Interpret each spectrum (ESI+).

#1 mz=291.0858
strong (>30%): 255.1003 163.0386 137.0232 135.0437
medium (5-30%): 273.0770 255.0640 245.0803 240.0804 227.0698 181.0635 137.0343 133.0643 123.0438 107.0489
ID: The ion is C15H15O6+. Confidence 1.00. tR 203 s.
Peak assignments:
  107.0489 C7H7O+
  123.0438 C7H7O2+
  133.0643 C9H9O+
  135.0437 C8H7O2+
  137.0232 C7H5O3+
  163.0386 C9H7O3+
  181.0635 C13H9O+
  227.0698 C14H11O3+ (loss of CH2O2 + H2O)
  245.0803 C14H13O4+ (loss of CH2O2)
  255.0640 C15H11O4+ (loss of 2 H2O)
  273.0770 C15H13O5+ (loss of H2O)

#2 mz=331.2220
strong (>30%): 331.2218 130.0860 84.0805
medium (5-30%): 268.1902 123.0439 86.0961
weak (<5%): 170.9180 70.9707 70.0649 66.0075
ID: C16H31N2O5+; most likely C16H30N2O5 as [M+H]+. No structure assigned. Confidence 0.97. tR 204 s.
Peak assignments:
  84.0805 C5H10N+
  86.0961 C5H12N+
  123.0439 C7H7O2+
  130.0860 C6H12NO2+
  268.1902 C15H26NO3+ (loss of CH5NO2)
  331.2218 precursor
Chance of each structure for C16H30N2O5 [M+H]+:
  NC(CCCCNC(=O)CCCCCCCCC(=O)O)C(=O)O (in silico) 0.12
  NCCCCC(NC(=O)CCCCCCCCC(=O)O)C(=O)O (in silico) 0.07
  other 0.81

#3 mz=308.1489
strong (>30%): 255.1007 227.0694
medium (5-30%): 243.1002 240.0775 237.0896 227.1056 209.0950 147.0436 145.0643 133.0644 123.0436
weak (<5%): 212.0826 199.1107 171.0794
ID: C16H22NO5+; most likely C16H18O5 as [M+NH4]+. No structure assigned. Confidence 0.92. tR 208 s.
Peak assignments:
  123.0436 C7H7O2+
  133.0644 C9H9O+
  145.0643 C10H9O+
  147.0436 C9H7O2+
  199.1107 C14H15O+
  209.0950 C15H13O+ (loss of CH9NO4)
  227.0694 C14H11O3+ (loss of C2H11NO2)
  227.1056 C15H15O2+ (loss of CH7NO3)
  237.0896 C16H13O2+ (loss of H9NO3)
  243.1002 C15H15O3+ (loss of CH7NO2)
  255.1007 C16H15O3+ (loss of 2 H2O + NH3)

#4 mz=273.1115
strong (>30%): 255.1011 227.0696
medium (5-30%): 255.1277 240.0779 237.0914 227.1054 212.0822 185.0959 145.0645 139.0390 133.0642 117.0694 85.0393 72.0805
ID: C16H17O4+; most likely C16H16O4 as [M+H]+. No structure assigned. Confidence 0.92. tR 208 s.
Peak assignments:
  117.0694 C9H9+
  133.0642 C9H9O+
  139.0390 C7H7O3+
  145.0645 C10H9O+
  185.0959 C13H13O+ (loss of C3H4O3)
  227.0696 C14H11O3+ (loss of C2H6O)
  227.1054 C15H15O2+ (loss of CH2O2)
  237.0914 C16H13O2+ (loss of 2 H2O)
  240.0779 C15H12O3+•
  255.1011 C16H15O3+ (loss of H2O)

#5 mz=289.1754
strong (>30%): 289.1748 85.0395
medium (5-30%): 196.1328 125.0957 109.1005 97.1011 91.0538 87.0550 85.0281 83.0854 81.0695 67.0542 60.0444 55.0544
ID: Formula C13H24N2O5 ([M+H]+), rings plus double bonds: 3. No structure assigned. tR 246 s.
Peak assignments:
  55.0544 C4H7+
  60.0444 C2H6NO+
  67.0542 C5H7+
  81.0695 C6H9+
  83.0854 C6H11+
  85.0281 C4H5O2+
  85.0395 C3H5N2O+
  87.0550 C3H7N2O+
  91.0538 C7H7+
  97.1011 C7H13+
  109.1005 C8H13+
  125.0957 C8H13O+
  196.1328 C11H18NO2+ (loss of C2H7NO3)
  289.1748 precursor

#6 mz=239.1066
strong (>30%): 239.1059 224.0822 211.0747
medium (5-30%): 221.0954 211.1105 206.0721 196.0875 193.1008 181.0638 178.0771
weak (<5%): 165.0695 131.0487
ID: The ion is C16H15O2+. Confidence 1.00. tR 248 s.
Peak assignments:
  131.0487 C9H7O+
  165.0695 C13H9+ (loss of C3H6O2)
  178.0771 C14H10+•
  181.0638 C13H9O+ (loss of C3H6O)
  193.1008 C15H13+ (loss of CH2O2)
  196.0875 C14H12O+•
  206.0721 C15H10O+•
  211.0747 C14H11O2+ (loss of C2H4)
  211.1105 C15H15O+ (loss of CO)
  221.0954 C16H13O+ (loss of H2O)
  224.0822 C15H12O2+•
  239.1059 precursor
Chance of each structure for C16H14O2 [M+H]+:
  4,5,9,10-tetrahydropyrene-2,7-diol, Oc1cc2c3c(c1)CCc1cc(O)cc(c1-3)CC2 0.10
  other 0.90

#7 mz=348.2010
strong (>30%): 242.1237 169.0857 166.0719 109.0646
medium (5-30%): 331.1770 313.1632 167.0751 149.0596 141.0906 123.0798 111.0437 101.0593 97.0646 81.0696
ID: The ion is C16H30NO7+. Confidence 0.94. tR 253 s.
Peak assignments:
  81.0696 C6H9+
  97.0646 C6H9O+
  101.0593 C5H9O2+
  109.0646 C7H9O+
  111.0437 C6H7O2+
  123.0798 C8H11O+
  141.0906 C8H13O2+
  149.0596 C9H9O2+
  166.0719 C5H12NO5+
  169.0857 C9H13O3+
  242.1237 C8H20NO7+
  313.1632 C16H25O6+ (loss of H2O + NH3)

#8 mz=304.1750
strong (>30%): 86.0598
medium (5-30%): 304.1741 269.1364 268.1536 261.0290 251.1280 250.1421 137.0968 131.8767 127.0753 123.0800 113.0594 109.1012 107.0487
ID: C14H26NO6+; most likely C14H25NO6 as [M+H]+. No structure assigned. Class: Carboxylic acids and derivatives. Confidence 0.91. tR 258 s.
Peak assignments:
  86.0598 C4H8NO+
  107.0487 C7H7O+
  109.1012 C8H13+
  113.0594 C6H9O2+
  123.0800 C8H11O+
  127.0753 C7H11O2+
  137.0968 C9H13O+
  250.1421 C14H20NO3+ (loss of 3 H2O)
  251.1280 C14H19O4+ (loss of 2 H2O + NH3)
  268.1536 C14H22NO4+ (loss of 2 H2O)
  269.1364 C14H21O5+ (loss of H2O + NH3)
  304.1741 precursor
Chance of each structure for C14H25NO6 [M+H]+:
  O=C(O)CCCNC(=O)CCCCCCCC(O)C(=O)O (in silico) 0.12
  O=C(O)CCCCCCCC(O)C(=O)NCCCC(=O)O (in silico) 0.06
  other 0.82

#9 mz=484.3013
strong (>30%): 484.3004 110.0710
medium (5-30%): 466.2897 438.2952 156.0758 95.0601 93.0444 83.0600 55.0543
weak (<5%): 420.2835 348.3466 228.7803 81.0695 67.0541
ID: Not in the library, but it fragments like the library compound (CCCCCCCCCCCC(=O)NC(Cc1c[nH]cn1)C(=O)O) offset by +146.0579 = +C6H10O4. 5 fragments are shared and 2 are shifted. So [M+H]+ of C24H41N3O7. The formula is firmer than the structure. tR 281 s.
Peak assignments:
  67.0541 C5H7+
  81.0695 C6H9+
  83.0600 C4H7N2+
  93.0444 C5H5N2+
  95.0601 C5H7N2+
  110.0710 C5H8N3+
  156.0758 C6H10N3O2+
  438.2952 C23H40N3O5+ (loss of CH2O2)
  466.2897 C24H40N3O6+ (loss of H2O)
  484.3004 precursor

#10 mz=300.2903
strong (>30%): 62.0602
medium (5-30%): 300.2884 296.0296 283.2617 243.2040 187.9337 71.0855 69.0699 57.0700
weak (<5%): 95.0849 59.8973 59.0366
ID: [M+H]+ of NAE 16:0, C18H37NO2 (rule-based lipid annotation). tR 508 s.
Peak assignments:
  57.0700 C4H9+
  62.0602 C2H8NO+
  69.0699 C5H9+
  71.0855 C5H11+
  95.0849 C7H11+
  283.2617 C18H35O2+ (loss of NH3)
  300.2884 precursor

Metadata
Organism or sample type: Mus musculus
Instrument: Q Exactive
Project: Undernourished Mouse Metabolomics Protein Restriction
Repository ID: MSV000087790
